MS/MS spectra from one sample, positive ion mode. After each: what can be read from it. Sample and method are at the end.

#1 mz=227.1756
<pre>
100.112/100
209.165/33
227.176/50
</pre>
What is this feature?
The ion is C12H23N2O2+. Confidence 1.00. tR 800 s.
Peak assignments: m/z 227.176 C12H23N2O2+ (precursor); m/z 209.165 C12H21N2O+ (loss of H2O); m/z 100.112 C6H14N+

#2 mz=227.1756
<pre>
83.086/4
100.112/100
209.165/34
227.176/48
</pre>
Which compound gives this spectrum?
The ion is C12H23N2O2+. Confidence 1.00. tR 858 s.
Peak assignments: m/z 227.176 C12H23N2O2+ (precursor); m/z 209.165 C12H21N2O+ (loss of H2O); m/z 100.112 C6H14N+; m/z 83.086 C6H11+

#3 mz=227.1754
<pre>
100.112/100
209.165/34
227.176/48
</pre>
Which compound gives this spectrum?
The ion is C12H23N2O2+. Confidence 1.00. tR 853 s.
Peak assignments: m/z 227.176 C12H23N2O2+ (precursor); m/z 209.165 C12H21N2O+ (loss of H2O); m/z 100.112 C6H14N+

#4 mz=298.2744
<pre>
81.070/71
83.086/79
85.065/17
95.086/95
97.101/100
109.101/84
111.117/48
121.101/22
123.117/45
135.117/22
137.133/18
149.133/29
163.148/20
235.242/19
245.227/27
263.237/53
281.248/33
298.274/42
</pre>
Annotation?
The ion is C18H36NO2+. Confidence 1.00. tR 613 s.
Peak assignments: m/z 298.274 C18H36NO2+ (precursor); m/z 281.248 C18H33O2+ (loss of NH3); m/z 263.237 C18H31O+ (loss of H2O + NH3); m/z 245.227 C18H29+ (loss of 2 H2O + NH3); m/z 235.242 C17H31+ (loss of CH5NO2); m/z 163.148 C12H19+; m/z 149.133 C11H17+; m/z 137.133 C10H17+; m/z 135.117 C10H15+; m/z 123.117 C9H15+; m/z 121.101 C9H13+; m/z 111.117 C8H15+; m/z 109.101 C8H13+; m/z 97.101 C7H13+; m/z 95.086 C7H11+; m/z 85.065 C5H9O+; m/z 83.086 C6H11+; m/z 81.070 C6H9+

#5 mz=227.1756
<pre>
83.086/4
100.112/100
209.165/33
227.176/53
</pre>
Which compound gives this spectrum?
The ion is C12H23N2O2+. Confidence 1.00. tR 795 s.
Peak assignments: m/z 227.176 C12H23N2O2+ (precursor); m/z 209.165 C12H21N2O+ (loss of H2O); m/z 100.112 C6H14N+; m/z 83.086 C6H11+

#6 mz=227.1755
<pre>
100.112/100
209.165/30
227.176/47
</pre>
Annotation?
The ion is C12H23N2O2+. Confidence 1.00. tR 869 s.
Peak assignments: m/z 227.176 C12H23N2O2+ (precursor); m/z 209.165 C12H21N2O+ (loss of H2O); m/z 100.112 C6H14N+

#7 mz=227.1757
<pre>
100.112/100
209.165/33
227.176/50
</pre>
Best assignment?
The ion is C12H23N2O2+. Confidence 1.00. tR 784 s.
Peak assignments: m/z 227.176 C12H23N2O2+ (precursor); m/z 209.165 C12H21N2O+ (loss of H2O); m/z 100.112 C6H14N+

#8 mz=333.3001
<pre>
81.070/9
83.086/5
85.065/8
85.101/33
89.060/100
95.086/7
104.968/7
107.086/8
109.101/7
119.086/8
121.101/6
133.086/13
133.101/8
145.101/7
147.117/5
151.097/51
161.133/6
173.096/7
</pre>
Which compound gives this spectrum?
Likely formula C19H40O4 ([M+H]+, ion C19H41O4+). Class: Organooxygen compounds. Confidence 0.96. tR 651 s.
Possible structures for C19H40O4 [M+H]+ (probability): 2-[2-(2-tridecoxyethoxy)ethoxy]ethanol, CCCCCCCCCCCCCOCCOCCOCCO: 51%; none of these: 49%
Peak assignments: m/z 161.133 C12H17+; m/z 151.097 C6H15O4+; m/z 147.117 C11H15+; m/z 133.101 C10H13+; m/z 121.101 C9H13+; m/z 119.086 C9H11+; m/z 109.101 C8H13+; m/z 107.086 C8H11+; m/z 95.086 C7H11+; m/z 85.101 C6H13+; m/z 85.065 C5H9O+; m/z 83.086 C6H11+; m/z 81.070 C6H9+

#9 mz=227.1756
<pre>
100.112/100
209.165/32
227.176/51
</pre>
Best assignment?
The ion is C12H23N2O2+. Confidence 1.00. tR 864 s.
Peak assignments: m/z 227.176 C12H23N2O2+ (precursor); m/z 209.165 C12H21N2O+ (loss of H2O); m/z 100.112 C6H14N+

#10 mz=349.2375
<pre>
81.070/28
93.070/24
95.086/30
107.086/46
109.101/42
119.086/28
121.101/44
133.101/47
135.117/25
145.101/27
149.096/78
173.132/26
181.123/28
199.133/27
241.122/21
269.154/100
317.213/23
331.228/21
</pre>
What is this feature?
Likely formula C21H32O4 ([M+H]+, ion C21H33O4+). Confidence 0.83. tR 645 s.
Peak assignments: m/z 331.228 C21H31O3+ (loss of H2O); m/z 269.154 C18H21O2+ (loss of C3H12O2); m/z 199.133 C11H19O3+; m/z 181.123 C11H17O2+; m/z 173.132 C13H17+; m/z 149.096 C10H13O+; m/z 145.101 C11H13+; m/z 135.117 C10H15+; m/z 133.101 C10H13+; m/z 121.101 C9H13+; m/z 119.086 C9H11+; m/z 109.101 C8H13+; m/z 107.086 C8H11+; m/z 95.086 C7H11+; m/z 93.070 C7H9+; m/z 81.070 C6H9+

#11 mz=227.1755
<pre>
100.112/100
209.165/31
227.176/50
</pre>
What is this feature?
The ion is C12H23N2O2+. Confidence 1.00. tR 821 s.
Peak assignments: m/z 227.176 C12H23N2O2+ (precursor); m/z 209.165 C12H21N2O+ (loss of H2O); m/z 100.112 C6H14N+

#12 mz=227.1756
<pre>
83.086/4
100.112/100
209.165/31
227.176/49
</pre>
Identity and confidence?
The ion is C12H23N2O2+. Confidence 1.00. tR 816 s.
Peak assignments: m/z 227.176 C12H23N2O2+ (precursor); m/z 209.165 C12H21N2O+ (loss of H2O); m/z 100.112 C6H14N+; m/z 83.086 C6H11+

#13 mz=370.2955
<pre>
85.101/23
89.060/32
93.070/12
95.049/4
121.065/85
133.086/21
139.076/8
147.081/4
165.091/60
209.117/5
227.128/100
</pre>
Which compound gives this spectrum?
Likely formula C21H36O4 ([M+NH4]+, ion C21H40NO4+). Confidence 0.99. tR 633 s.
Possible structures for C21H36O4 [M+NH4]+ (probability): CCCCCCC(C)(C)c1ccc(OCCOCCOCCO)cc1: 29%; none of these: 71%
Peak assignments: m/z 227.128 C12H19O4+; m/z 165.091 C10H13O2+; m/z 147.081 C10H11O+; m/z 139.076 C8H11O2+; m/z 121.065 C8H9O+; m/z 95.049 C6H7O+; m/z 93.070 C7H9+; m/z 85.101 C6H13+

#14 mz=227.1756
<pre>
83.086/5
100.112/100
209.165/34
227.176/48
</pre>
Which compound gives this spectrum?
The ion is C12H23N2O2+. Confidence 1.00. tR 837 s.
Peak assignments: m/z 227.176 C12H23N2O2+ (precursor); m/z 209.165 C12H21N2O+ (loss of H2O); m/z 100.112 C6H14N+; m/z 83.086 C6H11+

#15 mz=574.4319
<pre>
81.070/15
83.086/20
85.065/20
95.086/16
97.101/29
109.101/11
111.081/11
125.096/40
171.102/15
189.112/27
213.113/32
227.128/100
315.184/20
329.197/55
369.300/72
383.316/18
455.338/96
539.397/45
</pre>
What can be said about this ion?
The ion is C31H60NO8+. Confidence 1.00. tR 699 s.
Peak assignments: m/z 455.338 C26H47O6+; m/z 383.316 C23H43O4+; m/z 369.300 C22H41O4+; m/z 329.197 C17H29O6+; m/z 315.184 C19H25NO3+•; m/z 227.128 C12H19O4+; m/z 213.113 C11H17O4+; m/z 189.112 C9H17O4+; m/z 171.102 C9H15O3+; m/z 125.096 C8H13O+; m/z 111.081 C7H11O+; m/z 109.101 C8H13+; m/z 97.101 C7H13+; m/z 95.086 C7H11+; m/z 85.065 C5H9O+; m/z 83.086 C6H11+; m/z 81.070 C6H9+

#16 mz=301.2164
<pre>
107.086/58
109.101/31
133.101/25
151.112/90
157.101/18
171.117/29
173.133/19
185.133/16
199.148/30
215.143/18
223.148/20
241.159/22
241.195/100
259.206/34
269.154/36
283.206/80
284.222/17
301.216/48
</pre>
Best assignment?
The ion is C20H29O2+. Confidence 1.00. tR 628 s.
Peak assignments: m/z 301.216 C20H29O2+ (precursor); m/z 283.206 C20H27O+ (loss of H2O); m/z 259.206 C18H27O+ (loss of C2H2O); m/z 241.195 C18H25+ (loss of C2H4O2); m/z 241.159 C17H21O+ (loss of C3H8O); m/z 223.148 C17H19+ (loss of C3H10O2); m/z 215.143 C15H19O+ (loss of C5H10O); m/z 199.148 C15H19+; m/z 185.133 C14H17+; m/z 173.133 C13H17+; m/z 171.117 C13H15+; m/z 157.101 C12H13+; m/z 151.112 C10H15O+; m/z 133.101 C10H13+; m/z 109.101 C8H13+; m/z 107.086 C8H11+

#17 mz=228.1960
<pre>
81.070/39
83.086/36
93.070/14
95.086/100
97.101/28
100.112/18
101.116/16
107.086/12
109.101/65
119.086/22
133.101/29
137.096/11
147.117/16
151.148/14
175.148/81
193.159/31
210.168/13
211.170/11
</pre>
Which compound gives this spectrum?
The ion is C13H26NO2+. Confidence 1.00. tR 610 s.
Peak assignments: m/z 211.170 C13H23O2+ (loss of NH3); m/z 193.159 C13H21O+ (loss of H2O + NH3); m/z 175.148 C13H19+ (loss of 2 H2O + NH3); m/z 151.148 C11H19+ (loss of C2H7NO2); m/z 147.117 C11H15+ (loss of C2H11NO2); m/z 133.101 C10H13+ (loss of C3H13NO2); m/z 119.086 C9H11+; m/z 109.101 C8H13+; m/z 107.086 C8H11+; m/z 100.112 C6H14N+; m/z 97.101 C7H13+; m/z 95.086 C7H11+; m/z 93.070 C7H9+; m/z 83.086 C6H11+; m/z 81.070 C6H9+

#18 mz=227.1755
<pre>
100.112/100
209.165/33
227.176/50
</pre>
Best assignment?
The ion is C12H23N2O2+. Confidence 1.00. tR 848 s.
Peak assignments: m/z 227.176 C12H23N2O2+ (precursor); m/z 209.165 C12H21N2O+ (loss of H2O); m/z 100.112 C6H14N+

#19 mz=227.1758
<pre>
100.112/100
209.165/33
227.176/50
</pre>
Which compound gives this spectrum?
The ion is C12H23N2O2+. Confidence 1.00. tR 790 s.
Peak assignments: m/z 227.176 C12H23N2O2+ (precursor); m/z 209.165 C12H21N2O+ (loss of H2O); m/z 100.112 C6H14N+

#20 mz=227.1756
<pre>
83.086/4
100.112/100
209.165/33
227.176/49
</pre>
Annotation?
The ion is C12H23N2O2+. Confidence 1.00. tR 811 s.
Peak assignments: m/z 227.176 C12H23N2O2+ (precursor); m/z 209.165 C12H21N2O+ (loss of H2O); m/z 100.112 C6H14N+; m/z 83.086 C6H11+

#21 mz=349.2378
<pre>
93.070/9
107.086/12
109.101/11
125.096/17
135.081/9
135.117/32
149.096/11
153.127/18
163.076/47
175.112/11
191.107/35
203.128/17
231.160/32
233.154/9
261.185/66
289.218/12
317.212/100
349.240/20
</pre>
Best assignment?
Likely formula C21H32O4 ([M+H]+, ion C21H33O4+). Confidence 0.90. tR 662 s.
Peak assignments: m/z 349.240 C21H33O4+ (precursor); m/z 317.212 C20H29O3+ (loss of CH4O); m/z 261.185 C17H25O2+ (loss of C4H8O2); m/z 233.154 C15H21O2+; m/z 231.160 C12H23O4+; m/z 203.128 C10H19O4+; m/z 191.107 C12H15O2+; m/z 175.112 C12H15O+; m/z 163.076 C10H11O2+; m/z 153.127 C10H17O+; m/z 149.096 C10H13O+; m/z 135.117 C10H15+; m/z 135.081 C9H11O+; m/z 125.096 C8H13O+; m/z 109.101 C8H13+; m/z 107.086 C8H11+; m/z 93.070 C7H9+

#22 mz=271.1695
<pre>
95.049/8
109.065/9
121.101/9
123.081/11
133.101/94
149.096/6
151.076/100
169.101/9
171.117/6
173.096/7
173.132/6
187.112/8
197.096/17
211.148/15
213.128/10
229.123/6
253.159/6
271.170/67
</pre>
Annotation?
The ion is C18H23O2+. Confidence 0.99. tR 625 s.
Peak assignments: m/z 271.170 C18H23O2+ (precursor); m/z 253.159 C18H21O+ (loss of H2O); m/z 229.123 C15H17O2+ (loss of C3H6); m/z 213.128 C15H17O+ (loss of C3H6O); m/z 211.148 C16H19+ (loss of C2H4O2); m/z 197.096 C14H13O+ (loss of C4H10O); m/z 187.112 C13H15O+ (loss of C5H8O); m/z 173.132 C13H17+ (loss of C5H6O2); m/z 173.096 C12H13O+ (loss of C6H10O); m/z 171.117 C13H15+; m/z 169.101 C13H13+; m/z 151.076 C9H11O2+; m/z 149.096 C10H13O+; m/z 133.101 C10H13+; m/z 123.081 C8H11O+; m/z 121.101 C9H13+; m/z 109.065 C7H9O+; m/z 95.049 C6H7O+

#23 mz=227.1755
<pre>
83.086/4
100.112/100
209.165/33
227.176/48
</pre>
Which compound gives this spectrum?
The ion is C12H23N2O2+. Confidence 1.00. tR 827 s.
Peak assignments: m/z 227.176 C12H23N2O2+ (precursor); m/z 209.165 C12H21N2O+ (loss of H2O); m/z 100.112 C6H14N+; m/z 83.086 C6H11+

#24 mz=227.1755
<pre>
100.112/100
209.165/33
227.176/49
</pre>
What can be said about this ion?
The ion is C12H23N2O2+. Confidence 1.00. tR 842 s.
Peak assignments: m/z 227.176 C12H23N2O2+ (precursor); m/z 209.165 C12H21N2O+ (loss of H2O); m/z 100.112 C6H14N+

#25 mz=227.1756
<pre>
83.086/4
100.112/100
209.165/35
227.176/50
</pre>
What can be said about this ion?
The ion is C12H23N2O2+. Confidence 1.00. tR 805 s.
Peak assignments: m/z 227.176 C12H23N2O2+ (precursor); m/z 209.165 C12H21N2O+ (loss of H2O); m/z 100.112 C6H14N+; m/z 83.086 C6H11+

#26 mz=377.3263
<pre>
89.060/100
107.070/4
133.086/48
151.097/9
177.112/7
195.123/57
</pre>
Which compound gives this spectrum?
Likely formula C21H44O5 ([M+H]+, ion C21H45O5+). Confidence 0.97. tR 654 s.
Possible structures for C21H44O5 [M+H]+ (probability): 2-[2-[2-(2-tridecoxyethoxy)ethoxy]ethoxy]ethanol, CCCCCCCCCCCCCOCCOCCOCCOCCO: 46%; 2-[2-[2-[2-(11-methyldodecoxy)ethoxy]ethoxy]ethoxy]ethanol, CC(C)CCCCCCCCCCOCCOCCOCCOCCO: 3%; none of these: 51%
Peak assignments: m/z 195.123 C8H19O5+; m/z 151.097 C6H15O4+; m/z 107.070 C4H11O3+

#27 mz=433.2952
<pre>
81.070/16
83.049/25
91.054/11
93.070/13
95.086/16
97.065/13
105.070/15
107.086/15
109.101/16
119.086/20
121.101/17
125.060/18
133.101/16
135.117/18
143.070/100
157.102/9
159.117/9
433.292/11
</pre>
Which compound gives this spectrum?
The ion is C26H41O5+. Confidence 1.00. tR 649 s.
Peak assignments: m/z 433.292 C26H41O5+ (precursor); m/z 159.117 C12H15+; m/z 157.102 C12H13+; m/z 143.070 C7H11O3+; m/z 135.117 C10H15+; m/z 133.101 C10H13+; m/z 125.060 C7H9O2+; m/z 121.101 C9H13+; m/z 119.086 C9H11+; m/z 109.101 C8H13+; m/z 107.086 C8H11+; m/z 105.070 C8H9+; m/z 97.065 C6H9O+; m/z 95.086 C7H11+; m/z 93.070 C7H9+; m/z 91.054 C7H7+; m/z 83.049 C5H7O+; m/z 81.070 C6H9+

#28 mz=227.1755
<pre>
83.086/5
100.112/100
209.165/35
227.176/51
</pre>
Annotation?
The ion is C12H23N2O2+. Confidence 1.00. tR 832 s.
Peak assignments: m/z 227.176 C12H23N2O2+ (precursor); m/z 209.165 C12H21N2O+ (loss of H2O); m/z 100.112 C6H14N+; m/z 83.086 C6H11+

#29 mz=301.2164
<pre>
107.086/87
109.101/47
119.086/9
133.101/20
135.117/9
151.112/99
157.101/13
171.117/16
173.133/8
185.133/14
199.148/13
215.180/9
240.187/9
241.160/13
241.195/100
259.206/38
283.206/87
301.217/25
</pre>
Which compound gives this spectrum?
The ion is C20H29O2+. Confidence 1.00. tR 616 s.
Peak assignments: m/z 301.217 C20H29O2+ (precursor); m/z 283.206 C20H27O+ (loss of H2O); m/z 259.206 C18H27O+ (loss of C2H2O); m/z 241.195 C18H25+ (loss of C2H4O2); m/z 241.160 C17H21O+ (loss of C3H8O); m/z 215.180 C16H23+ (loss of C4H6O2); m/z 199.148 C15H19+; m/z 185.133 C14H17+; m/z 173.133 C13H17+; m/z 171.117 C13H15+; m/z 157.101 C12H13+; m/z 151.112 C10H15O+; m/z 135.117 C10H15+; m/z 133.101 C10H13+; m/z 119.086 C9H11+; m/z 109.101 C8H13+; m/z 107.086 C8H11+

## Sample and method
Source given for the study: Ocean Environmental Samples
MS platform: Q Exactive
Method: Q Exactive
Data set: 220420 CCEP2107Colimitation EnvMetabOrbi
